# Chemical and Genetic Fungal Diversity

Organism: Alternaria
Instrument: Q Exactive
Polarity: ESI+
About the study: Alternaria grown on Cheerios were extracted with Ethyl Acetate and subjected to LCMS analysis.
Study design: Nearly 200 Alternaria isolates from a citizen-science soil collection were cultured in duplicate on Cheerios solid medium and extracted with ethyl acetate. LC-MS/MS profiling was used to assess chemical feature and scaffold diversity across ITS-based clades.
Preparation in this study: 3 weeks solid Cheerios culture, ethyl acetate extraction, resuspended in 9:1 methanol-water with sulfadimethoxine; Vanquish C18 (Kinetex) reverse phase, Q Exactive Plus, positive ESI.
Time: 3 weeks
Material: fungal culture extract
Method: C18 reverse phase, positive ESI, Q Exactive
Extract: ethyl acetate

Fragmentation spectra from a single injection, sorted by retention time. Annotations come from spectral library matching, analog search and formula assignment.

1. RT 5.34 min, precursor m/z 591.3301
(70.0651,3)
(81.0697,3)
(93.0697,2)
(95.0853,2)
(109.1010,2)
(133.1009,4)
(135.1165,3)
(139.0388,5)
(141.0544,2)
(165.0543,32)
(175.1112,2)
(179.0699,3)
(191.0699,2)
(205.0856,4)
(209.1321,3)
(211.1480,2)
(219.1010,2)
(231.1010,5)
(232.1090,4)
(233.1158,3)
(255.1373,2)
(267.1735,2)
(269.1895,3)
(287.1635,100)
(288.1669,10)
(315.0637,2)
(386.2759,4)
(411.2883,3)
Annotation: No annotation.

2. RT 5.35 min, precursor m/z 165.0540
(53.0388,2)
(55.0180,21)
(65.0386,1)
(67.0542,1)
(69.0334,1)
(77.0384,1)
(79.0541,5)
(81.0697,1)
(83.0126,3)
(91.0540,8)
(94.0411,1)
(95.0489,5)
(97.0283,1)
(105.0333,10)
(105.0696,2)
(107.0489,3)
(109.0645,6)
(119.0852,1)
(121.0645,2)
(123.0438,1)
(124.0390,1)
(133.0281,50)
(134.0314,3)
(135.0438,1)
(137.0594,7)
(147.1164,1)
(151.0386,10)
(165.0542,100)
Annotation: Composition C9H9O3+; not identified further. May be an in-source fragment.
Peak assignments: 55.0180 C3H3O+; 79.0541 C6H7+ (C3H2O3 lost); 83.0126 C4H3O2+ (C5H6O lost); 91.0540 C7H7+ (C2H2O3 lost); 95.0489 C6H7O+ (C3H2O2 lost); 105.0333 C7H5O+ (C2H4O2 lost); 107.0489 C7H7O+ (C2H2O2 lost); 109.0645 C7H9O+ (C2O2 lost); 133.0281 C8H5O2+ (CH4O lost); 137.0594 C8H9O2+ (CO lost); 151.0386 C8H7O3+ (CH2 lost); 165.0542 C9H9O3+ precursor

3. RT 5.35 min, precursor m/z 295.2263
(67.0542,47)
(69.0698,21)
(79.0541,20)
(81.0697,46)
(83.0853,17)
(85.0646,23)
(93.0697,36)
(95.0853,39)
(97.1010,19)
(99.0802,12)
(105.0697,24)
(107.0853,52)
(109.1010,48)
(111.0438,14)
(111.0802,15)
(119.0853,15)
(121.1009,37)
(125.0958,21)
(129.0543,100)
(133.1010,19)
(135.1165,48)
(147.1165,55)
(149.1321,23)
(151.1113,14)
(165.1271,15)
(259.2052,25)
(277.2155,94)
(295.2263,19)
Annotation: Composition C18H31O3+; not identified further.
Peak assignments: 67.0542 C5H7+; 69.0698 C5H9+; 79.0541 C6H7+; 81.0697 C6H9+; 83.0853 C6H11+; 85.0646 C5H9O+; 93.0697 C7H9+; 95.0853 C7H11+; 97.1010 C7H13+; 99.0802 C6H11O+; 105.0697 C8H9+; 107.0853 C8H11+; 109.1010 C8H13+; 111.0438 C6H7O2+; 111.0802 C7H11O+; 119.0853 C9H11+; 125.0958 C8H13O+; 129.0543 C6H9O3+; 135.1165 C10H15+; 149.1321 C11H17+; 151.1113 C10H15O+; 165.1271 C11H17O+; 259.2052 C18H27O+ (2 H2O lost); 277.2155 C18H29O2+ (H2O lost); 295.2263 C18H31O3+ precursor

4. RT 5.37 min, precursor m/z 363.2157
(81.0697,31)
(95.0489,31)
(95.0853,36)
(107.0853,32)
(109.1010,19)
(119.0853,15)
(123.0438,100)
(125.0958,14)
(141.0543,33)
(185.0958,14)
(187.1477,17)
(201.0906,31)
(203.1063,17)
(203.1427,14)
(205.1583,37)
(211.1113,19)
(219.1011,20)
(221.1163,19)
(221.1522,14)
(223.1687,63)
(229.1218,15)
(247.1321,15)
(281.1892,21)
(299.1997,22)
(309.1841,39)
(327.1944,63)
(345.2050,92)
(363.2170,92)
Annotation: Ion C21H31O5+, likely [M+H]+ of C21H30O5; structure open. Class: Prenol lipids.
Peak assignments: 81.0697 C6H9+; 95.0489 C6H7O+; 95.0853 C7H11+; 107.0853 C8H11+; 109.1010 C8H13+; 119.0853 C9H11+; 123.0438 C7H7O2+; 125.0958 C8H13O+; 141.0543 C7H9O3+; 185.0958 C13H13O+; 187.1477 C14H19+; 201.0906 C13H13O2+; 203.1063 C13H15O2+; 203.1427 C14H19O+; 205.1583 C14H21O+; 219.1011 C13H15O3+; 221.1163 C13H17O3+; 221.1522 C14H21O2+; 223.1687 C14H23O2+; 229.1218 C15H17O2+; 247.1321 C15H19O3+; 281.1892 C20H25O+ (CH6O4 lost); 299.1997 C20H27O2+ (CH2O2 + H2O lost); 309.1841 C21H25O2+ (3 H2O lost); 327.1944 C21H27O3+ (2 H2O lost); 345.2050 C21H29O4+ (H2O lost); 363.2170 C21H31O5+ precursor
Possible structures for C21H30O5 [M+H]+ (probability): Tricycloalternarene K, CC(CCCC(C)C1=CCC2(C)OC3=C(CC12)C(=O)CCC3O)C(=O)O: 8%; CC(CCCC(C)C1=CCC2(C)OC3=C(CC12)C(=O)C(O)CC3)C(=O)O: 4%; CC(C=O)=CCCC(C)C1=CCC(C)(O)C1CC1=C(O)CCC(O)C1=O: 3%; something else: 85%

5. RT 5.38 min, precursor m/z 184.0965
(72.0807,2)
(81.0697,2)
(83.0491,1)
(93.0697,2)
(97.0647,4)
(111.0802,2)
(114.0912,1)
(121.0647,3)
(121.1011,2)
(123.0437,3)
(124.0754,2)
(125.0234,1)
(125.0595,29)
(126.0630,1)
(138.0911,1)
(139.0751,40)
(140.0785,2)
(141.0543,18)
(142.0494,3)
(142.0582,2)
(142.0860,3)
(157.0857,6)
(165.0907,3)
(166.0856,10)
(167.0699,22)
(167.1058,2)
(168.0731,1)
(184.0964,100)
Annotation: Ion C9H14NO3+, likely [M+H]+ of C9H13NO3; structure open.
Peak assignments: 72.0807 C4H10N+; 81.0697 C6H9+; 93.0697 C7H9+ (C2H5NO3 lost); 97.0647 C6H9O+ (C3H5NO2 lost); 111.0802 C7H11O+ (C2H3NO2 lost); 121.0647 C8H9O+ (CH5NO2 lost); 123.0437 C7H7O2+ (C2H7NO lost); 124.0754 C7H10NO+ (C2H4O2 lost); 125.0595 C7H9O2+ (C2H5NO lost); 139.0751 C8H11O2+ (CH3NO lost); 141.0543 C7H9O3+ (C2H5N lost); 142.0494 C6H8NO3+ (C3H6 lost); 142.0860 C7H12NO2+ (C2H2O lost); 157.0857 C8H13O3+ (HCN lost); 166.0856 C9H12NO2+ (H2O lost); 167.0699 C9H11O3+ (NH3 lost); 184.0964 C9H14NO3+ precursor
Possible structures for C9H13NO3 [M+H]+ (probability): 3-Aipta, CC(=O)C1=C(O)C(C(C)C)NC1=O: 15%; something else: 85%

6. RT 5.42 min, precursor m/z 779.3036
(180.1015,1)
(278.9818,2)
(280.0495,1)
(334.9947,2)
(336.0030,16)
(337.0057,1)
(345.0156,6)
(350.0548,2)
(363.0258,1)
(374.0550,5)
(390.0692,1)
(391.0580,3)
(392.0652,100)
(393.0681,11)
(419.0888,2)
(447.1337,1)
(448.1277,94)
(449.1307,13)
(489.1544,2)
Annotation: Unassigned.

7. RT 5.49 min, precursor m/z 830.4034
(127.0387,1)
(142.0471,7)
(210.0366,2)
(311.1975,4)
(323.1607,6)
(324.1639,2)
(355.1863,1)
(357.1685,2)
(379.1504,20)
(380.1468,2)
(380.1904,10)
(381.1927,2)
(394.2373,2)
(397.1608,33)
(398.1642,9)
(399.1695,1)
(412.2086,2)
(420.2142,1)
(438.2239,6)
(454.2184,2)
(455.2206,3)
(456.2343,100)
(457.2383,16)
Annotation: No annotation.

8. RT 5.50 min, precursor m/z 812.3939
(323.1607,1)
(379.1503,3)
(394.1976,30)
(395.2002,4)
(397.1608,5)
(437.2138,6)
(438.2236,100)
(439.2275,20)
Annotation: Unknown.

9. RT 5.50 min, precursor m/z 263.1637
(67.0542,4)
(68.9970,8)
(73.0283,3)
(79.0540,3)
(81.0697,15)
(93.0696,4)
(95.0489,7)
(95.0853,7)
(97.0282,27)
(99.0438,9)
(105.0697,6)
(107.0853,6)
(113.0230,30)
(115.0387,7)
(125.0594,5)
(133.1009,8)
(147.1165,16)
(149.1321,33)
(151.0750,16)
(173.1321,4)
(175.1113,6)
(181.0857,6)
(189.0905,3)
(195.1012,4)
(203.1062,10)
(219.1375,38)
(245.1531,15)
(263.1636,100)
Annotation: Ion C16H23O3+, likely [M+H]+ of C16H22O3; structure open.
Peak assignments: 67.0542 C5H7+; 68.9970 C3HO2+; 73.0283 C3H5O2+; 79.0540 C6H7+; 81.0697 C6H9+; 93.0696 C7H9+; 95.0489 C6H7O+; 95.0853 C7H11+; 97.0282 C5H5O2+; 99.0438 C5H7O2+; 105.0697 C8H9+; 107.0853 C8H11+; 113.0230 C5H5O3+; 115.0387 C5H7O3+; 125.0594 C7H9O2+; 149.1321 C11H17+; 151.0750 C9H11O2+; 173.1321 C13H17+ (C3H6O3 lost); 175.1113 C12H15O+ (C4H8O2 lost); 181.0857 C10H13O3+ (C6H10 lost); 189.0905 C12H13O2+ (C4H10O lost); 195.1012 C11H15O3+ (C5H8 lost); 203.1062 C13H15O2+ (C3H8O lost); 219.1375 C14H19O2+ (C2H4O lost); 245.1531 C16H21O2+ (H2O lost); 263.1636 C16H23O3+ precursor

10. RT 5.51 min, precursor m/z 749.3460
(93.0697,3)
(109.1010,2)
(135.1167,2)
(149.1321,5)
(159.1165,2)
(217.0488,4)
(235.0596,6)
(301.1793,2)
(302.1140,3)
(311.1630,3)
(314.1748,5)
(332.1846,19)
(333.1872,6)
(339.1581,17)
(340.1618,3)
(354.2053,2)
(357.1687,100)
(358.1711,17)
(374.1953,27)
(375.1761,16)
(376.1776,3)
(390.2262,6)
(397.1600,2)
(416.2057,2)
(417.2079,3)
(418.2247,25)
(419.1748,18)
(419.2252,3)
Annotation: No confident match or formula.

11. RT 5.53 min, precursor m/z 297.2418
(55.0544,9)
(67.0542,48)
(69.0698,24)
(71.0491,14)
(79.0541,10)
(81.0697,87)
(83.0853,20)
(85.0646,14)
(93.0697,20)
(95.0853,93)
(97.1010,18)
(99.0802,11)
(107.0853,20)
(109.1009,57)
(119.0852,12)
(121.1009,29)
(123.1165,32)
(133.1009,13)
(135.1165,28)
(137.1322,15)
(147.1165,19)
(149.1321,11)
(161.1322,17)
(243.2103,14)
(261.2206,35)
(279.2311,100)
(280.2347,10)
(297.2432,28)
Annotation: Composition C18H33O3+; not identified further.
Peak assignments: 55.0544 C4H7+; 67.0542 C5H7+; 69.0698 C5H9+; 71.0491 C4H7O+; 79.0541 C6H7+; 81.0697 C6H9+; 83.0853 C6H11+; 85.0646 C5H9O+; 93.0697 C7H9+; 95.0853 C7H11+; 97.1010 C7H13+; 99.0802 C6H11O+; 107.0853 C8H11+; 109.1009 C8H13+; 119.0852 C9H11+; 123.1165 C9H15+; 135.1165 C10H15+; 137.1322 C10H17+; 149.1321 C11H17+; 161.1322 C12H17+; 243.2103 C18H27+ (3 H2O lost); 261.2206 C18H29O+ (2 H2O lost); 279.2311 C18H31O2+ (H2O lost); 297.2432 C18H33O3+ precursor

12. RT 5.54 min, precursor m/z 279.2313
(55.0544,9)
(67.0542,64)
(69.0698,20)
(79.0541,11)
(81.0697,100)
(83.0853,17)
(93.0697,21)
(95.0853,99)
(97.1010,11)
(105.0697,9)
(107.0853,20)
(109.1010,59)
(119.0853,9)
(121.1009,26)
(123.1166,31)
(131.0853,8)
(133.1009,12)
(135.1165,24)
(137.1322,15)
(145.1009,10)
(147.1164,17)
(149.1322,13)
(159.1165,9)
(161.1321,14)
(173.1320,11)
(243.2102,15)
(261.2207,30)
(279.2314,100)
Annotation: Composition C18H31O2+; not identified further.
Peak assignments: 55.0544 C4H7+; 67.0542 C5H7+; 69.0698 C5H9+; 79.0541 C6H7+; 81.0697 C6H9+; 83.0853 C6H11+; 93.0697 C7H9+; 95.0853 C7H11+; 97.1010 C7H13+; 105.0697 C8H9+; 107.0853 C8H11+; 109.1010 C8H13+; 119.0853 C9H11+; 123.1166 C9H15+; 131.0853 C10H11+; 135.1165 C10H15+; 137.1322 C10H17+; 145.1009 C11H13+; 149.1322 C11H17+; 161.1321 C12H17+; 243.2102 C18H27+ (2 H2O lost); 261.2207 C18H29O+ (H2O lost); 279.2314 C18H31O2+ precursor

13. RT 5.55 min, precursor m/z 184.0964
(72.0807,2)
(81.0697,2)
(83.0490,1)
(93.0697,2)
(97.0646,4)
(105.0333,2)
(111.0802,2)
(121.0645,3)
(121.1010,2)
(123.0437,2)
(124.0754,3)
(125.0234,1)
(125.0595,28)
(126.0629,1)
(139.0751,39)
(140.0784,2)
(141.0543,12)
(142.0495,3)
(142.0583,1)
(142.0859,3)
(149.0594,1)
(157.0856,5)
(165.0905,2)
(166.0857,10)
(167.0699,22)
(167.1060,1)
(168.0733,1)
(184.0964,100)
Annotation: Ion C9H14NO3+, likely [M+H]+ of C9H13NO3; structure open.
Peak assignments: 72.0807 C4H10N+; 81.0697 C6H9+; 93.0697 C7H9+ (C2H5NO3 lost); 97.0646 C6H9O+ (C3H5NO2 lost); 105.0333 C7H5O+ (C2H9NO2 lost); 111.0802 C7H11O+ (C2H3NO2 lost); 121.0645 C8H9O+ (CH5NO2 lost); 123.0437 C7H7O2+ (C2H7NO lost); 124.0754 C7H10NO+ (C2H4O2 lost); 125.0595 C7H9O2+ (C2H5NO lost); 139.0751 C8H11O2+ (CH3NO lost); 141.0543 C7H9O3+ (C2H5N lost); 142.0495 C6H8NO3+ (C3H6 lost); 142.0859 C7H12NO2+ (C2H2O lost); 157.0856 C8H13O3+ (HCN lost); 166.0857 C9H12NO2+ (H2O lost); 167.0699 C9H11O3+ (NH3 lost); 184.0964 C9H14NO3+ precursor
Possible structures for C9H13NO3 [M+H]+ (probability): 3-Aipta, CC(=O)C1=C(O)C(C(C)C)NC1=O: 15%; something else: 85%

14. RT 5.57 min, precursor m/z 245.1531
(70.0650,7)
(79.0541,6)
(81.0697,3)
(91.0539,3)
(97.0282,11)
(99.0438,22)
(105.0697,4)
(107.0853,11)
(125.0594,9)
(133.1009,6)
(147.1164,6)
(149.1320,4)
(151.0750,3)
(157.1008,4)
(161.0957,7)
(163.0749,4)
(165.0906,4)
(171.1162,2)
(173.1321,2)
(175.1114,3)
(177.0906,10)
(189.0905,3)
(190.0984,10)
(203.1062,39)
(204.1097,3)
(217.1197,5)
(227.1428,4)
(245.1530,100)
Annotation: Level 4: C16H21O2+.
Peak assignments: 79.0541 C6H7+; 81.0697 C6H9+; 91.0539 C7H7+; 97.0282 C5H5O2+; 99.0438 C5H7O2+; 105.0697 C8H9+; 107.0853 C8H11+; 125.0594 C7H9O2+; 149.1320 C11H17+ (C5H4O2 lost); 151.0750 C9H11O2+ (C7H10 lost); 157.1008 C12H13+ (C4H8O2 lost); 161.0957 C11H13O+ (C5H8O lost); 163.0749 C10H11O2+ (C6H10 lost); 165.0906 C10H13O2+ (C6H8 lost); 171.1162 C13H15+ (C3H6O2 lost); 173.1321 C13H17+ (C3H4O2 lost); 175.1114 C12H15O+ (C4H6O lost); 177.0906 C11H13O2+ (C5H8 lost); 189.0905 C12H13O2+ (C4H8 lost); 190.0984 C12H14O2+•; 203.1062 C13H15O2+ (C3H6 lost); 227.1428 C16H19O+ (H2O lost); 245.1530 C16H21O2+ precursor

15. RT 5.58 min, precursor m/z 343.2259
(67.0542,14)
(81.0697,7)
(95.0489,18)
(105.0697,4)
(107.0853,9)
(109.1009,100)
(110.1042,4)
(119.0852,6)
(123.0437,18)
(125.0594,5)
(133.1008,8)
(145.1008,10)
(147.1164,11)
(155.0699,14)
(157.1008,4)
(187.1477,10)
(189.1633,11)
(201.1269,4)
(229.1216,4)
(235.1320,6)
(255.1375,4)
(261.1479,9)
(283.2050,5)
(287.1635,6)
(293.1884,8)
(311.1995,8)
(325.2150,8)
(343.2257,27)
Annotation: Composition C22H31O3+; not identified further. Class: Prenol lipids.
Peak assignments: 67.0542 C5H7+; 81.0697 C6H9+; 95.0489 C6H7O+; 105.0697 C8H9+; 107.0853 C8H11+; 109.1009 C8H13+; 119.0852 C9H11+; 123.0437 C7H7O2+; 125.0594 C7H9O2+; 145.1008 C11H13+; 155.0699 C8H11O3+; 157.1008 C12H13+; 187.1477 C14H19+; 189.1633 C14H21+; 201.1269 C14H17O+; 229.1216 C15H17O2+; 235.1320 C14H19O3+; 255.1375 C17H19O2+ (C5H12O lost); 261.1479 C16H21O3+ (C6H10 lost); 283.2050 C20H27O+ (C2H4O2 lost); 287.1635 C18H23O3+ (C4H8 lost); 311.1995 C21H27O2+ (CH4O lost); 325.2150 C22H29O2+ (H2O lost); 343.2257 C22H31O3+ precursor

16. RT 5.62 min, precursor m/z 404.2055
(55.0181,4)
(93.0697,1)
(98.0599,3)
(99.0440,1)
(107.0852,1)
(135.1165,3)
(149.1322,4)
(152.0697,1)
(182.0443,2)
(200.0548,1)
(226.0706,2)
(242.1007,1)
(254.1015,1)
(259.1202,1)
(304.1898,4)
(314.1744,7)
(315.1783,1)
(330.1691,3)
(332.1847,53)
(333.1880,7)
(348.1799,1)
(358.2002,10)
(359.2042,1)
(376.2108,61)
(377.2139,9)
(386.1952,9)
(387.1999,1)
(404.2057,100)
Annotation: Ion C22H30NO6+, likely [M+H]+ of C22H29NO6; structure open.
Peak assignments: 55.0181 C3H3O+; 98.0599 C5H8NO+; 135.1165 C10H15+; 149.1322 C11H17+; 304.1898 C18H26NO3+; 314.1744 C19H24NO3+ (C3H6O3 lost); 330.1691 C19H24NO4+ (C3H6O2 lost); 332.1847 C19H26NO4+ (C3H4O2 lost); 358.2002 C21H28NO4+ (CH2O2 lost); 376.2108 C21H30NO5+ (CO lost); 386.1952 C22H28NO5+ (H2O lost); 404.2057 C22H30NO6+ precursor

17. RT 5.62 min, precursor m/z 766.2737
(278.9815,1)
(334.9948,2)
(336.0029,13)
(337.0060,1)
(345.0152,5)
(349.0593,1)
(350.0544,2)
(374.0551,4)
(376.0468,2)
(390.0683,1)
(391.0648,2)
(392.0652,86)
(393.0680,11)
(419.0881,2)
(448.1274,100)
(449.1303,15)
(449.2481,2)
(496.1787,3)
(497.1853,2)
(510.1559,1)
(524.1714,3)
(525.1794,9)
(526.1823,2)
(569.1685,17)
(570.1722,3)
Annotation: No confident match or formula.

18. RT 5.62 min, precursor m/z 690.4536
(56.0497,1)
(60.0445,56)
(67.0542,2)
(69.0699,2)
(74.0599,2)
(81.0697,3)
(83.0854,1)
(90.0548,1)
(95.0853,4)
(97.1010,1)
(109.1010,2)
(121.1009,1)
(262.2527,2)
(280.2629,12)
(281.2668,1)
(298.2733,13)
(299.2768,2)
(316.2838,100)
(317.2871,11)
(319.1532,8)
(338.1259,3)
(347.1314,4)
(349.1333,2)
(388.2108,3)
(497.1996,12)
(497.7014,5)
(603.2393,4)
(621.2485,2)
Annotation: Not annotated.

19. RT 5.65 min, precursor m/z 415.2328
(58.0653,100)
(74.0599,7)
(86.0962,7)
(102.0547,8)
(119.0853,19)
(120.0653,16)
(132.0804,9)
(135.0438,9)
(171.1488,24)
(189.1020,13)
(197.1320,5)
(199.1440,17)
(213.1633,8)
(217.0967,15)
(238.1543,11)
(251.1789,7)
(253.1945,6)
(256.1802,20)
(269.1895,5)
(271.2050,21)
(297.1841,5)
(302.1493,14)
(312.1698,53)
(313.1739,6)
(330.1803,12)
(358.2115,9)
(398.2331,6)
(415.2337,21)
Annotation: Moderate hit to Tentoxin, CC(C)CC1NC(=O)C(C)N(C)C(=O)CNC(=O)C(=Cc2ccccc2)N(C)C1=O; C22H30N4O4 as [M+H]+. The formula is firmer than the structure.
Peak assignments: 58.0653 C3H8N+; 86.0962 C5H12N+; 132.0804 C9H10N+; 171.1488 C9H19N2O+; 189.1020 C11H13N2O+; 199.1440 C10H19N2O2+; 217.0967 C12H13N2O2+; 238.1543 C12H20N3O2+; 256.1802 C16H22N3+; 302.1493 C16H20N3O3+; 312.1698 C18H22N3O2+; 330.1803 C18H24N3O3+ (C4H7NO lost); 358.2115 C20H28N3O3+ (C2H3NO lost); 415.2337 C22H31N4O4+ precursor

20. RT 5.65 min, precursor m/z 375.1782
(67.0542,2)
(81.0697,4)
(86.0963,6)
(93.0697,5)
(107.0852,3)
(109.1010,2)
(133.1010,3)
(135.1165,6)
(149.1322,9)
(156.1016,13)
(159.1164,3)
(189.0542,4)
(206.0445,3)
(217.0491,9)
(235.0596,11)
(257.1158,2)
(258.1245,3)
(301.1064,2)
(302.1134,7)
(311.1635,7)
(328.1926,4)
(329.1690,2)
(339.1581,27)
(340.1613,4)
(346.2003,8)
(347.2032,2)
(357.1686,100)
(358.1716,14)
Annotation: Ion C21H27O6+, likely [M+H]+ of C21H26O6; structure open.
Peak assignments: 93.0697 C7H9+; 135.1165 C10H15+; 149.1322 C11H17+; 189.0542 C11H9O3+; 217.0491 C12H9O4+; 235.0596 C12H11O5+; 311.1635 C20H23O3+ (CH2O2 + H2O lost); 339.1581 C21H23O4+ (2 H2O lost); 357.1686 C21H25O5+ (H2O lost)
